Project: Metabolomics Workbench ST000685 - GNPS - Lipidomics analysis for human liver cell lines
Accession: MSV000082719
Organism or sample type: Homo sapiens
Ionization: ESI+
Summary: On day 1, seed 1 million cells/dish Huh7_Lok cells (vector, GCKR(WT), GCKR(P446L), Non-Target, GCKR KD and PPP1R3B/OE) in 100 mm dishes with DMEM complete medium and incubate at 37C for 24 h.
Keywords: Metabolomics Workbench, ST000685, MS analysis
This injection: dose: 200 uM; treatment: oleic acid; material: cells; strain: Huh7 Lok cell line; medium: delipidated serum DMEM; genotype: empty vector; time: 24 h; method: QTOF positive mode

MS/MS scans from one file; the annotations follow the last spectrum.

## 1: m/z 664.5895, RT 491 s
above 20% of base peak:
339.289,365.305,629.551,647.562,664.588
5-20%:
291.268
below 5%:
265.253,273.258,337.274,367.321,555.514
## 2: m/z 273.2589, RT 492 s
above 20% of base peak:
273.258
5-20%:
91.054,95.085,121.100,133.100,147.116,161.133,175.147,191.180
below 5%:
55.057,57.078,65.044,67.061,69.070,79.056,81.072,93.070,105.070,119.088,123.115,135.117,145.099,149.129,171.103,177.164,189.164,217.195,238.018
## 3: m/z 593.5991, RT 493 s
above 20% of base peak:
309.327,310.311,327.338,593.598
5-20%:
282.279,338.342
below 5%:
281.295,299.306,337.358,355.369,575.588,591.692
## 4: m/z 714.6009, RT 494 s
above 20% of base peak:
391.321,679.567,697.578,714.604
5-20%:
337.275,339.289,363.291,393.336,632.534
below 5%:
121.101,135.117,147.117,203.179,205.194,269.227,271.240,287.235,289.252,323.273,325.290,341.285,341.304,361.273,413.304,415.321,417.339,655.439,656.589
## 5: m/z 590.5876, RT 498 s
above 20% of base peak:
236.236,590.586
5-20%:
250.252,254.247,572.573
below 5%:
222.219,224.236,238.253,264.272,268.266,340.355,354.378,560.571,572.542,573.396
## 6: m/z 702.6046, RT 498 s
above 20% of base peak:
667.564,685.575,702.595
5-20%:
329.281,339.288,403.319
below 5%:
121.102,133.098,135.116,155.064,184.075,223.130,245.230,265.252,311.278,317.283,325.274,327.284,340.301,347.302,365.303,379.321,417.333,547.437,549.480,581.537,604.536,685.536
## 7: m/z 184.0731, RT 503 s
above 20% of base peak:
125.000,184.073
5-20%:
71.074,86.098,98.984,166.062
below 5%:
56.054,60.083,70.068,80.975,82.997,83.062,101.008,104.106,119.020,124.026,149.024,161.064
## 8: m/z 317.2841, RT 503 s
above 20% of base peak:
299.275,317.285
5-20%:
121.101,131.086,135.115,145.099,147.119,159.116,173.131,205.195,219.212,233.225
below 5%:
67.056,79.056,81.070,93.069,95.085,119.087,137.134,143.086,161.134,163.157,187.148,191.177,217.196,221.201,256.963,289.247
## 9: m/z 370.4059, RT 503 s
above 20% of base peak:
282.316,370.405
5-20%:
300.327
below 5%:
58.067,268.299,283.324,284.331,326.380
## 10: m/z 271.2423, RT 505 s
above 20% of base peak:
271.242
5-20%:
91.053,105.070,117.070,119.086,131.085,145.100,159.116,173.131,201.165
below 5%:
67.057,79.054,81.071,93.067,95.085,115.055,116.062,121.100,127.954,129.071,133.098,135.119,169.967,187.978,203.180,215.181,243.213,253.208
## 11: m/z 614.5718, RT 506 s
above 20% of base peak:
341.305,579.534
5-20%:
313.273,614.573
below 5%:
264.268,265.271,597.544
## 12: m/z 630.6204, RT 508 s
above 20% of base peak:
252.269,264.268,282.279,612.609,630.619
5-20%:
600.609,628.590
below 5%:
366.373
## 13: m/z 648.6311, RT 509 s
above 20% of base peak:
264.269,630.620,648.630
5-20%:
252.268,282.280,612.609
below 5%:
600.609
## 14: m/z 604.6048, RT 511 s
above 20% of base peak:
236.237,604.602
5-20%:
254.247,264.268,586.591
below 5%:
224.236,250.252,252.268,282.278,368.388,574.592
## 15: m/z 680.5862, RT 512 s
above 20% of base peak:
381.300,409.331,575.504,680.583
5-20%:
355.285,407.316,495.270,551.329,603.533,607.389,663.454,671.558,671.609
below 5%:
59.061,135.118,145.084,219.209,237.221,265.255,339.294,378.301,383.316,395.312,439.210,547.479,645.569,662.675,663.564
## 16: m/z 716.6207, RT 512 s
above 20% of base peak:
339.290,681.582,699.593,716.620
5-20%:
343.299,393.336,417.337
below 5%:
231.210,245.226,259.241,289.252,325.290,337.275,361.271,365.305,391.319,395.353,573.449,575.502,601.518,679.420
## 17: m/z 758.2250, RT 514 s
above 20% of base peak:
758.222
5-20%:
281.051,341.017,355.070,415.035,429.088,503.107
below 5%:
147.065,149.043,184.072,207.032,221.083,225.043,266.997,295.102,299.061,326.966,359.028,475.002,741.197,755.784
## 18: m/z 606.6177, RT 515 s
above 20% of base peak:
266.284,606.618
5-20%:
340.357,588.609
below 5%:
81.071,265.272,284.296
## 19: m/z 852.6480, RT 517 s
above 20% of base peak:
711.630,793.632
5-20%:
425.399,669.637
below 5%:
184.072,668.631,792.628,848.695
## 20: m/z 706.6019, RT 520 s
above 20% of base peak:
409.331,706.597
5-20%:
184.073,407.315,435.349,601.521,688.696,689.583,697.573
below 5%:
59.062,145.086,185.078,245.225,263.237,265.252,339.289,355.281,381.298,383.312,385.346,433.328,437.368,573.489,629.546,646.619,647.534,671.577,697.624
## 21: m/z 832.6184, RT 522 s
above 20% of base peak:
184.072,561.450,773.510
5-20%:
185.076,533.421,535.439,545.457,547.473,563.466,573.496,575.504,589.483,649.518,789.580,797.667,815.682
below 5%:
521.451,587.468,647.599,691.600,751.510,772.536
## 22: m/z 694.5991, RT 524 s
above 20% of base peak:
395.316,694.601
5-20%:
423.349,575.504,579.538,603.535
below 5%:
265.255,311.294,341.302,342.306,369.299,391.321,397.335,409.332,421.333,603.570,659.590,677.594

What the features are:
1 (664.5895): DG 18:1_20:2, C41H74O5, [M+NH4]+; diacylglycerol by its class-specific fragments.
Annotated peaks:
291.268: C20H35O+
339.289: C21H39O3+
365.305: C23H41O3+
629.551: C41H73O4+ (loss of H2O + NH3)
647.562: C41H75O5+ (loss of NH3)
664.588: precursor
2 (273.2589): The ion is C20H33+.
Annotated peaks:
69.070: C5H9+
91.054: C7H7+
93.070: C7H9+
95.085: C7H11+
105.070: C8H9+
121.100: C9H13+
133.100: C10H13+
135.117: C10H15+
147.116: C11H15+
161.133: C12H17+
175.147: C13H19+ (loss of C7H14)
177.164: C13H21+ (loss of C7H12)
189.164: C14H21+ (loss of C6H12)
191.180: C14H23+ (loss of C6H10)
217.195: C16H25+ (loss of C4H8)
273.258: precursor
3 (593.5991): The ion is C38H77N2O2+. Class: Fatty Acyls. Estimated probability 1.00.
Annotated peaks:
281.295: C18H37N2+
282.279: C18H36NO+
299.306: C18H39N2O+
309.327: C20H41N2+
310.311: C20H40NO+
327.338: C20H43N2O+
337.358: C22H45N2+
338.342: C22H44NO+
355.369: C22H47N2O+
575.588: C38H75N2O+ (loss of H2O)
593.598: precursor
4 (714.6009): Fragments are those of a diacylglycerol. Mass fits DG 42:6, C45H76O5, as [M+NH4]+.
Annotated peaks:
271.240: C20H31+
287.235: C20H31O+
289.252: C20H33O+
325.290: C24H37+
337.275: C21H37O3+
339.289: C21H39O3+
341.285: C24H37O+
341.304: C21H41O3+
361.273: C23H37O3+
363.291: C23H39O3+
391.321: C25H43O3+
393.336: C25H45O3+
415.321: C27H43O3+
632.534: C40H72O5+•
679.567: C45H75O4+ (loss of H2O + NH3)
697.578: C45H77O5+ (loss of NH3)
714.604: precursor
5 (590.5876): The ion is C39H76NO2+. Class: Sphingolipids. Estimated probability 0.99.
Annotated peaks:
224.236: C15H30N+
236.236: C16H30N+
250.252: C17H32N+
254.247: C16H32NO+
572.573: C39H74NO+ (loss of H2O)
590.586: precursor
6 (702.6046): diacylglycerol; DG 18:1_23:4; C44H76O5; [M+NH4]+.
Annotated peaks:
121.102: C9H13+
135.116: C10H15+
317.283: C22H37O+
325.274: C20H37O3+
339.288: C21H39O3+
340.301: C24H38N+
365.303: C23H41O3+
379.321: C24H43O3+
403.319: C26H43O3+
417.333: C27H45O3+
547.437: C34H59O5+
667.564: C44H75O4+ (loss of H2O + NH3)
685.575: C44H77O5+ (loss of NH3)
702.595: precursor
7 (184.0731): The ion is C5H15NO4P+.
Annotated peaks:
98.984: H4O4P+ (loss of C5H11N)
125.000: C2H6O4P+ (loss of C3H9N)
166.062: C5H13NO3P+ (loss of H2O)
184.073: precursor
8 (317.2841): The ion is C22H37O+. Class: Fatty Acyls. Estimated probability 1.00.
Annotated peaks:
81.070: C6H9+
93.069: C7H9+
95.085: C7H11+
121.101: C9H13+
131.086: C10H11+
135.115: C10H15+
143.086: C11H11+
159.116: C12H15+
173.131: C13H17+
187.148: C14H19+
205.195: C15H25+
217.196: C16H25+
219.212: C16H27+ (loss of C6H10O)
233.225: C17H29+ (loss of C5H8O)
299.275: C22H35+ (loss of H2O)
317.285: precursor
9 (370.4059): The ion is C24H52NO+. Class: Organonitrogen compounds. Estimated probability 0.99.
Annotated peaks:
282.316: C19H40N+ (loss of C5H12O)
284.331: C19H42N+ (loss of C5H10O)
300.327: C19H42NO+ (loss of C5H10)
370.405: precursor
10 (271.2423): The ion is C20H31+. Estimated probability 1.00.
Annotated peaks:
79.054: C6H7+
81.071: C6H9+
91.053: C7H7+
95.085: C7H11+
105.070: C8H9+
115.055: C9H7+
116.062: C9H8+•
117.070: C9H9+
119.086: C9H11+
121.100: C9H13+
129.071: C10H9+
131.085: C10H11+
145.100: C11H13+
159.116: C12H15+
173.131: C13H17+ (loss of C7H14)
203.180: C15H23+ (loss of C5H8)
271.242: precursor
11 (614.5718): [M+NH4]+ of DG 16:0_18:0, C37H72O5 (rule-based lipid annotation).
Annotated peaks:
313.273: C19H37O3+
341.305: C21H41O3+
579.534: C37H71O4+ (loss of H2O + NH3)
597.544: C37H73O5+ (loss of NH3)
614.573: precursor
12 (630.6204): The ion is C42H80NO2+. Class: Sphingolipids.
Annotated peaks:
252.269: C17H34N+
264.268: C18H34N+
282.279: C18H36NO+
600.609: C41H78NO+ (loss of CH2O)
612.609: C42H78NO+ (loss of H2O)
630.619: precursor
13 (648.6311): Lipid: Cer 18:1;O2/24:1 (C42H81NO3, [M+H]+).
Annotated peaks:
252.268: C17H34N+
264.269: C18H34N+
282.280: C18H36NO+
600.609: C41H78NO+ (loss of CH4O2)
612.609: C42H78NO+ (loss of 2 H2O)
630.620: C42H80NO2+ (loss of H2O)
648.630: precursor
14 (604.6048): The ion is C40H78NO2+. Class: Sphingolipids.
Annotated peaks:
224.236: C15H30N+
236.237: C16H30N+
254.247: C16H32NO+
264.268: C18H34N+
282.278: C18H36NO+
574.592: C39H76NO+ (loss of CH2O)
586.591: C40H76NO+ (loss of H2O)
604.602: precursor
15 (680.5862): C41H78NO6+; most likely C41H74O6 as [M+NH4]+. No structure assigned. Class: Glycerolipids.
Annotated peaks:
219.209: C16H27+
237.221: C16H29O+
355.285: C21H39O4+
381.300: C23H41O4+
383.316: C23H43O4+
407.316: C25H43O4+
409.331: C25H45O4+
575.504: C37H67O4+
603.533: C39H71O4+ (loss of C2H7NO2)
680.583: precursor
16 (716.6207): Level 3: DG 18:1_24:4 | C45H78O5 | [M+NH4]+.
Annotated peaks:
245.226: C18H29+
259.241: C19H31+
325.290: C24H37+
339.290: C21H39O3+
343.299: C24H39O+
391.319: C25H43O3+
393.336: C25H45O3+
395.353: C25H47O3+
417.337: C27H45O3+
575.502: C37H67O4+
681.582: C45H77O4+ (loss of H2O + NH3)
699.593: C45H79O5+ (loss of NH3)
716.620: precursor
17 (758.2250): No confident match or formula.
18 (606.6177): The ion is C40H80NO2+. Class: Sphingolipids. Estimated probability 1.00.
Annotated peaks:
266.284: C18H36N+
284.296: C18H38NO+
340.357: C22H46NO+
588.609: C40H78NO+ (loss of H2O)
606.618: precursor
19 (852.6480): Lipid: PE 44:4 (C49H90NO8P, [M+H]+). Only the total of carbons and double bonds is known.
Annotated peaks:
425.399: C27H53O3+
669.637: C42H85O5+
711.630: C47H83O4+
793.632: C47H88NO6P+•
20 (706.6019): The ion is best explained as C43H80NO6+.
Annotated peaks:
145.086: C7H13O3+
184.073: C9H12O4+•
263.237: C18H31O+
265.252: C18H33O+
339.289: C21H39O3+
381.298: C23H41O4+
383.312: C23H43O4+
407.315: C25H43O4+
409.331: C25H45O4+
433.328: C27H45O4+
435.349: C27H47O4+
573.489: C37H65O4+
629.546: C41H73O4+ (loss of C2H7NO2)
706.597: precursor
21 (832.6184): The ion is best explained as C49H87NO7P+.
Annotated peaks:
184.072: C5H15NO4P+
545.457: C35H61O4+
547.473: C35H63O4+
575.504: C37H67O4+
647.599: C42H79O4+
789.580: C47H82O7P+ (loss of C2H5N)
22 (694.5991): The ion is C42H80NO6+. Class: Glycerolipids.
Annotated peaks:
369.299: C22H41O4+
395.316: C24H43O4+
409.332: C25H45O4+
421.333: C26H45O4+
423.349: C26H47O4+
575.504: C37H67O4+
603.535: C39H71O4+ (loss of C3H9NO2)
694.601: precursor
